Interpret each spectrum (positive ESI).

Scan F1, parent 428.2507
strong (>30%): 147.077 [C5H11N2O3+] 244.129 [C10H18N3O4+]
medium (5-30%): 86.097 [C5H12N+] 130.050 [C5H8NO3+] 157.134 [C8H17N2O+] 227.103 [C10H15N2O4+] 245.133
weak (<5%): 115.086 148.078 226.118
What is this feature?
C19H34N5O6+; most likely C19H33N5O6 as [M+H]+. No structure assigned. Likely class: Polypeptides. Retention time: 1.9 min.
Ranked candidates for C19H33N5O6 [M+H]+: CCC(C)C(NC(=O)C(C)N)C(=O)N1CCCC1C(=O)NC(CCC(N)=O)C(=O)O (in silico): 0.14; CC(C)CC(NC(=O)C(C)N)C(=O)N1CCCC1C(=O)NC(CCC(N)=O)C(=O)O (in silico): 0.09; other: 0.77

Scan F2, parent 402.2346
strong (>30%): 129.102 [C6H13N2O+] 133.061 [C4H9N2O3+] 171.112 [C8H15N2O2+]
medium (5-30%): 86.096 [C5H12N+] 143.118 [C7H15N2O+] 157.099 [C7H13N2O2+] 215.103 [C9H15N2O4+] 225.164 232.126 289.147
What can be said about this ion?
C17H32N5O6+; most likely C17H31N5O6 as [M+H]+. No structure assigned. Likely class: Polypeptides. Retention time: 1.9 min.
Ranked candidates for C17H31N5O6 [M+H]+: CC(C)CC(N)C(=O)NCC(=O)NC(C(=O)NC(CC(N)=O)C(=O)O)C(C)C (in silico): 0.07; CCC(C)C(N)C(=O)NCC(=O)NC(C(=O)NC(CC(N)=O)C(=O)O)C(C)C (in silico): 0.06; other: 0.87

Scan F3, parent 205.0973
strong (>30%): 118.065 [C8H8N+] 132.080 [C9H10N+] 142.065 [C10H8N+] 143.074 144.080 [C10H10N+] 146.059 [C9H8NO+]
medium (5-30%): 115.054 [C9H7+] 117.058 130.065 [C9H8N+] 170.061 [C11H8NO+]
What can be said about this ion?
C11H12N2O2, [M+H]+: Tryptophan or an isomer (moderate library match). c1cccc2c(CC(N)C(=O)O)c[nH]c12. Belongs to Indoles and derivatives. Retention time: 1.9 min.

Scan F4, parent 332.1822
strong (>30%): 110.071 [C5H8N3+] 118.087 [C5H12NO2+] 152.071 [C8H10NO2+] 169.099 [C13H13+] 173.093 [C7H13N2O3+] 187.109 [C8H15N2O3+] 198.076 [C9H12NO4+]
medium (5-30%): 84.079 129.104 [C6H13N2O+] 233.115 [C9H17N2O5+]
Annotation?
C14H26N3O6+; most likely C14H25N3O6 as [M+H]+. No structure assigned. Retention time: 2.3 min.
Ranked candidates for C14H25N3O6 [M+H]+: Asp-Val-Val, CC(C)C(NC(=O)C(NC(=O)C(N)CC(=O)O)C(C)C)C(=O)O: 0.11; other: 0.89

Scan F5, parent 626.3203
strong (>30%): 183.146 211.142 273.131 301.127
medium (5-30%): 116.069 184.150 229.150 244.126 [C5H18N5O6+] 326.203 [C11H28N5O6+] 398.177 [C15H24N7O6+]
Identity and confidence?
C31H44N7O7+; most likely C31H43N7O7 as [M+H]+. No structure assigned. Retention time: 4.7 min.

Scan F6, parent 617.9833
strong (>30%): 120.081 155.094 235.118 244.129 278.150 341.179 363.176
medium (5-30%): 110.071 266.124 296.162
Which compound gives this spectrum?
Unassigned. Retention time: 5.8 min.

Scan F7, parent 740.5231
strong (>30%): 599.500 [C39H67O4+] 600.504
medium (5-30%): 123.117 [C9H15+] 240.090 263.235 [C18H31O+] 284.815 306.283 [C20H36NO+] 337.277 601.509 737.461
Which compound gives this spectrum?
phosphatidylethanolamine; PE 36:4; C41H74NO8P; [M+H]+. Retention time: 9.2 min.

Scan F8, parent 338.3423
strong (>30%): 93.069 [C7H9+] 95.085 [C7H11+] 97.101 [C7H13+] 111.080 [C7H11O+] 111.117 [C8H15+] 114.092 [C6H12NO+] 121.102 [C9H13+] 135.117 [C10H15+] 149.132 [C11H17+] 338.342 [C22H44NO+ (precursor)]
What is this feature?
Lipid FA 22:1 amide (C22H43NO, [M+H]+); chains and positions are not fixed. Retention time: 9.6 min.

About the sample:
Source given for the study: environmental samples
Acquired on: maXis
Preparation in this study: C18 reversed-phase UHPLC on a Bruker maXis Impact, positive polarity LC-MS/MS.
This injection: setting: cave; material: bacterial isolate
Data set: Cave Bacteria Metabolic Profiling
